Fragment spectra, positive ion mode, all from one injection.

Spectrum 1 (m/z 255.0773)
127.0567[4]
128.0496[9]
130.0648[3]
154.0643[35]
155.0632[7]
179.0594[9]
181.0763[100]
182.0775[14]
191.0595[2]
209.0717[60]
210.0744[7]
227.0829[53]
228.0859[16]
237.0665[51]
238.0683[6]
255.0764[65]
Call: C14H11N2O3+; most likely C14H10N2O3 as [M+H]+. No structure assigned. Estimated probability 0.96. It comes off at 3.3 min.
Ranked candidates for C14H10N2O3 [M+H]+: 9H-Pyrido(3,4-b)indole-3-carboxylic acid, 1-acetyl-, CC(=O)c1nc(C(=O)O)cc2c1[nH]c1ccccc12, p=0.15; O=C(O)c1cc2c([nH]c3ccccc32)c(C=CO)n1 (in silico), p=0.10; other, p=0.75
Peaks: 128.0496 C9H6N+; 181.0763 C12H9N2+ (loss of C2H2O3); 209.0717 C13H9N2O+ (loss of CH2O2); 227.0829 C13H11N2O2+ (loss of CO); 237.0665 C14H9N2O2+ (loss of H2O); 255.0764 C14H11N2O3+ (precursor)

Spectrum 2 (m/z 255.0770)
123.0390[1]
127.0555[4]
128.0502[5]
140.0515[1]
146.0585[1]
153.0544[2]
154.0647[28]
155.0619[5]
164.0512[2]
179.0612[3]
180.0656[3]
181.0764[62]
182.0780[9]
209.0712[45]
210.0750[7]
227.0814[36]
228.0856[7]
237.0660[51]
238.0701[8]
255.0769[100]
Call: C14H11N2O3+; most likely C14H10N2O3 as [M+H]+. No structure assigned. Estimated probability 0.96. It comes off at 3.3 min.
Ranked candidates for C14H10N2O3 [M+H]+: 9H-Pyrido(3,4-b)indole-3-carboxylic acid, 1-acetyl-, CC(=O)c1nc(C(=O)O)cc2c1[nH]c1ccccc12, p=0.15; O=C(O)c1cc2c([nH]c3ccccc32)c(C=CO)n1 (in silico), p=0.10; other, p=0.75
Peaks: 128.0502 C9H6N+; 154.0647 C11H8N+; 179.0612 C12H7N2+ (loss of C2H4O3); 181.0764 C12H9N2+ (loss of C2H2O3); 209.0712 C13H9N2O+ (loss of CH2O2); 227.0814 C13H11N2O2+ (loss of CO); 237.0660 C14H9N2O2+ (loss of H2O); 255.0769 C14H11N2O3+ (precursor)

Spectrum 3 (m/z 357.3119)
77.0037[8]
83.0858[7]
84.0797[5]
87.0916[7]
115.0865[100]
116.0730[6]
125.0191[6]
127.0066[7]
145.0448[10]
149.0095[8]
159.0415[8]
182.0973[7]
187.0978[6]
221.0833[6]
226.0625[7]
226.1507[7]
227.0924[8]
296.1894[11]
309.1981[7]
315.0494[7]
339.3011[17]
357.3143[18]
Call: Ion formula C20H41N2O3+; adduct and structure open. Likely class: Carboxylic acids and derivatives. Estimated probability 0.99. It comes off at 4.1 min.
Ranked candidates for C20H40N2O3 [M+H]+: CCCCCCCCCCCCCCC(=O)NCCCC(N)C(=O)O (in silico), p=0.10; 2,5-diaminopentanoic acid pentadecanoic acid, CCCCCCCCCCCCCCC(=O)NC(CCCN)C(=O)O, p=0.06; other, p=0.84
Peaks: 83.0858 C6H11+; 87.0916 C4H11N2+; 115.0865 C5H11N2O+; 339.3011 C20H39N2O2+ (loss of H2O); 357.3143 C20H41N2O3+ (precursor)

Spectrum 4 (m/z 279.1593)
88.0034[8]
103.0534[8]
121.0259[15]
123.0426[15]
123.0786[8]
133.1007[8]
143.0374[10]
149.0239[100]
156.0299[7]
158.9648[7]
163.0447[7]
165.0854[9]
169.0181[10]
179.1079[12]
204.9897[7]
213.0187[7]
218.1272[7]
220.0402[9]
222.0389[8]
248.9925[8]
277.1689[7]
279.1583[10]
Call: C16H23O4+; most likely C16H22O4 as [M+H]+. No structure assigned. Likely class: Benzene and substituted derivatives. Estimated probability 0.94. It comes off at 5.4 min.
Ranked candidates for C16H22O4 [M+H]+: Dibutyl phthalate, CCCCOC(=O)c1ccccc1C(=O)OCCCC, p=0.34; Diisobutyl phthalate, CC(C)COC(=O)c1ccccc1C(=O)OCC(C)C, p=0.04; other, p=0.62
Peaks: 133.1007 C10H13+; 149.0239 C8H5O3+; 179.1079 C11H15O2+; 279.1583 C16H23O4+ (precursor)

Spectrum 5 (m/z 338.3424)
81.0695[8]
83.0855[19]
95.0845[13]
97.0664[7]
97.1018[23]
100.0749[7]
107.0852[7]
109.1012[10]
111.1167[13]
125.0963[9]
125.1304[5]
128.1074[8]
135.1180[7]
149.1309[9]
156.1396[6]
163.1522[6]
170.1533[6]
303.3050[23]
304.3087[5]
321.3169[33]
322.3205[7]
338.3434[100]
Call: C22H44NO+; most likely C22H43NO as [M+H]+. No structure assigned. Likely class: Fatty Acyls. Estimated probability 0.97. It comes off at 8.0 min.
Peaks: 81.0695 C6H9+; 83.0855 C6H11+; 97.1018 C7H13+; 100.0749 C5H10NO+; 107.0852 C8H11+; 109.1012 C8H13+; 111.1167 C8H15+; 125.0963 C8H13O+; 128.1074 C7H14NO+; 135.1180 C10H15+; 156.1396 C9H18NO+; 170.1533 C10H20NO+; 303.3050 C22H39+ (loss of H2O + NH3); 321.3169 C22H41O+ (loss of NH3); 338.3434 C22H44NO+ (precursor)

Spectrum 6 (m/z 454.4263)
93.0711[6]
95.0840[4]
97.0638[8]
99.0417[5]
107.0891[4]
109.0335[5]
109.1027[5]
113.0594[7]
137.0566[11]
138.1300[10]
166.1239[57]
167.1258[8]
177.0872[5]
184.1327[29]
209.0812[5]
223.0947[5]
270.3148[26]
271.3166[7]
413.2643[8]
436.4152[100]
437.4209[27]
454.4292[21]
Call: Ion formula C28H56NO3+; adduct and structure open. Estimated probability 0.97. It comes off at 8.0 min.
Peaks: 93.0711 C7H9+; 113.0594 C6H9O2+; 166.1239 C10H16NO+; 184.1327 C10H18NO2+; 270.3148 C18H40N+; 436.4152 C28H54NO2+ (loss of H2O); 454.4292 C28H56NO3+ (precursor)

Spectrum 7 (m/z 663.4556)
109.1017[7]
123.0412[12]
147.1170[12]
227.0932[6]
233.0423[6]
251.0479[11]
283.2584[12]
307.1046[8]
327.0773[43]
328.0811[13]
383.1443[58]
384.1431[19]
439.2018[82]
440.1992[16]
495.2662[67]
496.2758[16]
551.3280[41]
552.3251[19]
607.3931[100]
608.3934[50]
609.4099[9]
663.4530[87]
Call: [M+H]+ of C42H63O4P. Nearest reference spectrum Tris(2,4-di-tert-butylphenyl)phosphate, CC(C)(C)c1ccc(OP(=O)(Oc2ccc(C(C)(C)C)cc2C(C)(C)C)Oc2ccc(C(C)(C)C)cc2C(C)(C)C)c(C(C)(C)C)c1; the fit is partial, so an isomer is as likely. Belongs to Organic phosphoric acids and derivatives. It comes off at 8.5 min.
Peaks: 327.0773 C18H16O4P+; 439.2018 C26H32O4P+; 495.2662 C30H40O4P+; 496.2758 C30H41O4P+•; 551.3280 C34H48O4P+; 607.3931 C38H56O4P+ (loss of C4H8); 663.4530 C42H64O4P+ (precursor)

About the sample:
Sample origin: Eggerthella lenta
Mass spectrometer: maXis
Preparation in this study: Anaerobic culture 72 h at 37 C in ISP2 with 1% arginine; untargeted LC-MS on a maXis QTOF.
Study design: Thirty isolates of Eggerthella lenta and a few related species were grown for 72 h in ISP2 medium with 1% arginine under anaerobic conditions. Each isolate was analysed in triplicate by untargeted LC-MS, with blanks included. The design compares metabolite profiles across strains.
Sample metadata: setting: anaerobic, 37 C; time: 72 h; medium: ISP2 with 1% arginine; strain: 1356FAA; method: maXis
Title: UCSF E lenta cultures of 30 isolates
Tags: culture
